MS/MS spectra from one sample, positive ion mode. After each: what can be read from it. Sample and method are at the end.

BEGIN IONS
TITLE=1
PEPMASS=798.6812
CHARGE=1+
146.9815 18
184.0732 67
185.0779 4
250.2522 7 C17H32N+
252.2679 10 C17H34N+
264.2684 100 C18H34N+
282.2785 11 C18H36NO+
593.5837 19
615.5600 5
618.6153 5
739.5611 38
END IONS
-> hexosylceramide; HexCer 18:1;O2/23:0; C47H91NO8; [M+H]+. Double-bond positions are not determined. Observed at 24.0 min.

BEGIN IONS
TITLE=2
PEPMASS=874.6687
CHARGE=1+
124.9998 4 C2H6O4P+
184.0732 100 C5H15NO4P+
309.2791 12 C20H37O2+
311.2947 14 C20H39O2+
END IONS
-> Lipid: PC O-44:7 (C52H92NO7P, [M+H]+). Observed at 23.0 min.

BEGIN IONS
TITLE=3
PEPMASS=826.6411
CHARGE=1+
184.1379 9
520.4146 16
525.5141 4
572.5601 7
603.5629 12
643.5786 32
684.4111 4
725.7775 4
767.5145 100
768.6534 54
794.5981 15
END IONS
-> Unassigned. Observed at 20.2 min.

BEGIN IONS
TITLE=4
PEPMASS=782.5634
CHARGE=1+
146.9818 100 C2H5NaO4P+
184.0733 33
467.2529 6 C23H41NaO6P+
577.5193 53 C37H69O4+
599.5013 80
723.4932 28 C39H73NaO8P+ (C3H9N lost)
782.5676 11 precursor
END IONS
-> [M+Na]+ of PC 34:1, C42H82NO8P. Observed at 20.5 min.

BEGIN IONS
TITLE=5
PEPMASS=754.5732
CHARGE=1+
95.0853 7 C7H11+
294.3158 12 C20H40N+
363.2896 100 C23H39O3+
392.2928 19 C20H43NO4P+
END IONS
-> Ion formula C43H81NO7P+; adduct and structure open. Likely class: Glycerophospholipids. Observed at 22.5 min.

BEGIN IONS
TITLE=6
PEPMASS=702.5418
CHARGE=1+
266.2842 7 C18H36N+
313.2738 13 C19H37O3+
339.2894 100 C21H39O3+
364.2615 15 C18H39NO4P+
END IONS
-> Ion C39H77NO7P+, likely [M+H]+ of C39H76NO7P; structure open. Likely class: Glycerophospholipids. Observed at 21.8 min.

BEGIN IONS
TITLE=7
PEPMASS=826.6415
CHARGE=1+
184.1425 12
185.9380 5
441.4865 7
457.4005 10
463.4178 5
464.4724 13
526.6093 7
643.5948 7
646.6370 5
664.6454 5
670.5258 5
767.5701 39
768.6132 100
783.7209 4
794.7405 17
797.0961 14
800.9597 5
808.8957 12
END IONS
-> Not annotated. Observed at 20.1 min.

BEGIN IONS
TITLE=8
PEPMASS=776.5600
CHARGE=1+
91.0539 5 C7H7+
93.0696 6 C7H9+
95.0853 4 C7H11+
105.0698 5 C8H9+
107.0853 5 C8H11+
119.0854 6 C9H11+
131.0855 6 C10H11+
133.1012 5 C10H13+
145.1012 4 C11H13+
184.0732 100 C5H15NO4P+
185.0769 19
186.0777 4
294.3154 15 C20H40N+
385.2736 92 C25H37O3+
392.2925 23 C20H43NO4P+
END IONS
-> Ion formula C45H79NO7P+; adduct and structure open. Likely class: Glycerophospholipids. Observed at 21.5 min.

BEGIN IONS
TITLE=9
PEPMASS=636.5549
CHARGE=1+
95.0853 13 C7H11+
109.1009 12 C8H13+
121.1014 8 C9H13+
123.1169 6 C9H15+
135.1167 6 C10H15+
149.1315 4 C11H17+
245.2255 5 C18H29+
263.2371 9 C18H31O+
265.2536 5
337.2734 88 C21H37O3+
339.2892 100 C21H39O3+
473.3298 4
601.5181 36 C39H69O4+ (H2O + NH3 lost)
END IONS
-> Head-group and chain ions give diacylglycerol: DG 18:1_18:2, C39H70O5, [M+NH4]+. Double-bond positions are not determined. Observed at 22.5 min.

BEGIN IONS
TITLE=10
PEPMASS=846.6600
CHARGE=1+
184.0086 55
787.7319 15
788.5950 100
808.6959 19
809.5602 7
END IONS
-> Not annotated. Observed at 21.1 min.

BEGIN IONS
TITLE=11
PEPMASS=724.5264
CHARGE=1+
91.0539 13 C7H7+
93.0696 11 C7H9+
95.0853 13 C7H11+
105.0697 11 C8H9+
107.0854 9 C8H11+
109.1010 6 C8H13+
117.0698 7 C9H9+
119.0855 19 C9H11+
121.1012 12 C9H13+
129.0546 15 C6H9O3+
131.0855 10 C10H11+
133.1013 15 C10H13+
135.1169 6 C10H15+
145.1014 7 C11H13+
147.1168 8 C11H15+
157.1013 7 C12H13+
171.1169 7 C13H15+
203.1794 23 C15H23+
266.2841 31 C18H36N+
269.2265 10 C20H29+
361.2740 100 C23H37O3+
364.2614 44 C18H39NO4P+
END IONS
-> Ion formula C41H75NO7P+; adduct and structure open. Likely class: Glycerophospholipids. Observed at 20.2 min.

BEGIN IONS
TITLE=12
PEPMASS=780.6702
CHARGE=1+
250.2530 9 C17H32N+
252.2686 12 C17H34N+
264.2685 100 C18H34N+
282.2790 11 C18H36NO+
602.6241 5 C41H80NO+
END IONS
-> Ion C47H90NO7+, likely [M+H-H2O]+ of C47H91NO8; structure open. Likely class: Sphingolipids. Observed at 24.0 min.

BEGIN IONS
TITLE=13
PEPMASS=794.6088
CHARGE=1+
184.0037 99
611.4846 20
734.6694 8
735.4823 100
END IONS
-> No annotation. Observed at 20.1 min.

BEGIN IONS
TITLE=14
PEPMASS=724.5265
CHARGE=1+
93.0696 7 C7H9+
95.0853 9 C7H11+
97.0647 4 C6H9O+
105.0698 9 C8H9+
107.0854 7 C8H11+
109.1011 4 C8H13+
117.0698 5 C9H9+
119.0855 15 C9H11+
121.1012 8 C9H13+
129.0546 13 C6H9O3+
131.0855 8 C10H11+
133.1012 11 C10H13+
135.1167 5 C10H15+
145.1014 5 C11H13+
147.1169 6 C11H15+
157.1015 5 C12H13+
171.1169 5 C13H15+
203.1794 19 C15H23+
266.2842 24 C18H36N+
269.2265 8 C20H29+
361.2740 100 C23H37O3+
364.2613 40 C18H39NO4P+
END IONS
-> Ion formula C41H75NO7P+; adduct and structure open. Likely class: Glycerophospholipids. Observed at 20.4 min.

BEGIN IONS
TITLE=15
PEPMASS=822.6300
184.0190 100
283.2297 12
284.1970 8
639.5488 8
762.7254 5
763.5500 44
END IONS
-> Unassigned. Observed at 21.8 min.

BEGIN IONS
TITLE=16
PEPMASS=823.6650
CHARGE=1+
146.9818 10 C2H5NaO4P+
640.5999 100
764.5930 45 C43H84NNaO6P+ (C3H9N lost)
823.6687 7 precursor
END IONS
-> Ion C46H93N2NaO6P+, likely [M+Na]+ of C46H93N2O6P; structure open. Likely class: Sphingolipids. Observed at 24.0 min.

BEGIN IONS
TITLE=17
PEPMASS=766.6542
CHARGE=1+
252.2687 12 C17H34N+
264.2686 100 C18H34N+
282.2791 12 C18H36NO+
588.6084 5 C40H78NO+
END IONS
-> Ion C46H88NO7+, likely [M+H-H2O]+ of C46H89NO8; structure open. Likely class: Sphingolipids. Observed at 23.5 min.

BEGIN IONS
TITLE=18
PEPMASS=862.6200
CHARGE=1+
163.8195 6
264.2686 100 C18H34N+
282.2781 11 C18H36NO+
404.9580 5
502.4970 12 C34H64NO+
520.5095 33 C34H66NO2+
656.2980 5
704.9161 5
844.6188 7
END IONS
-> [M+H]+ of C46H87NO13. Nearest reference: Hex2Cer 18:1;O2/16:0; the fit is partial. Class: dihexosylceramide. Observed at 18.4 min.

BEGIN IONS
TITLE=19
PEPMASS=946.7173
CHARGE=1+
252.2687 14 C17H34N+
264.2686 100 C18H34N+
282.2789 15 C18H36NO+
604.6053 11
END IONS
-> Ion C52H100NO13+, likely [M+H]+ of C52H99NO13; structure open. Likely class: Sphingolipids. Observed at 23.2 min.

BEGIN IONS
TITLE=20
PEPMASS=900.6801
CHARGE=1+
97.1009 8 C7H13+
111.1167 5 C8H15+
146.9818 46 C2H5NaO4P+
695.6340 24 C47H83O3+
717.6147 85
841.6075 100 C49H87NaO7P+ (C3H9N lost)
900.6807 7 precursor
END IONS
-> Ion C52H96NNaO7P+, likely [M+Na]+ of C52H96NO7P; structure open. Likely class: Glycerophospholipids. Observed at 24.2 min.

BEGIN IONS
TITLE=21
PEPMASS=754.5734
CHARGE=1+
93.0695 5 C7H9+
95.0852 10 C7H11+
109.1009 6 C8H13+
121.1011 6 C9H13+
129.0546 4 C6H9O3+
135.1168 4 C10H15+
184.0732 9 C5H15NO4P+
294.3155 16 C20H40N+
363.2892 100 C23H39O3+
391.3210 7 C25H43O3+
392.2925 22 C20H43NO4P+
END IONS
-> Ion formula C43H81NO7P+; adduct and structure open. Likely class: Glycerophospholipids. Observed at 22.6 min.

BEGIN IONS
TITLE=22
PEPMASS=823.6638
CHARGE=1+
146.9818 11 C2H5NaO4P+
640.6001 100
764.5931 44 C43H84NNaO6P+ (C3H9N lost)
END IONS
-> Ion C46H93N2NaO6P+, likely [M+Na]+ of C46H93N2O6P; structure open. Likely class: Sphingolipids. Observed at 23.8 min.

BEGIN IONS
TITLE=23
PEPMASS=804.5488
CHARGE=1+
146.9818 40 C2H5NaO4P+
313.2737 8 C19H37O3+
489.2378 4 C25H39NaO6P+
599.5041 16 C39H67O4+
621.4850 100
745.4780 17 C41H71NaO8P+ (C3H9N lost)
804.5508 5 precursor
END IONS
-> Ion C44H80NNaO8P+, likely [M+Na]+ of C44H80NO8P; structure open. Likely class: Glycerophospholipids. Observed at 19.0 min.

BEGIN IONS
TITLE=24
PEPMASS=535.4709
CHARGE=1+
93.0696 5 C7H9+
95.0853 35 C7H11+
97.1010 19 C7H13+
99.0801 2 C6H11O+
107.0854 6 C8H11+
109.1009 36 C8H13+
111.0802 2 C7H11O+
111.1168 10 C8H15+
121.1011 26 C9H13+
123.1167 16 C9H15+
133.0859 3
135.1168 20 C10H15+
137.1327 4 C10H17+
149.1324 7 C11H17+
151.1487 2 C11H19+
191.1794 13 C14H23+
195.1228 5
209.1899 23 C14H25O+
235.2396 2
253.2527 11 C17H33O+
267.0454 1
535.4719 100 precursor
END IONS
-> Ion formula C34H63O4+; adduct and structure open. Likely class: Glycerolipids. Observed at 18.2 min.

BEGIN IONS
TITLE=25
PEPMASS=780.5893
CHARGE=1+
91.0539 4 C7H7+
93.0696 6 C7H9+
95.0852 7 C7H11+
105.0697 5 C8H9+
107.0853 5 C8H11+
119.0854 5 C9H11+
121.1011 7 C9H13+
133.1012 5 C10H13+
135.1168 4 C10H15+
294.3154 14 C20H40N+
361.2740 9 C23H37O3+
389.3049 100 C25H41O3+
392.2923 21 C20H43NO4P+
END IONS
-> Ion formula C45H83NO7P+; adduct and structure open. Likely class: Glycerophospholipids. Observed at 22.9 min.

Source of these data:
Source: Homo sapiens
Instrument: LTQ Velos ETD
Method: LC-MS/MS lipidomics positive mode
Clinical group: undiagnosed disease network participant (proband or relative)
Material: blood plasma
Study: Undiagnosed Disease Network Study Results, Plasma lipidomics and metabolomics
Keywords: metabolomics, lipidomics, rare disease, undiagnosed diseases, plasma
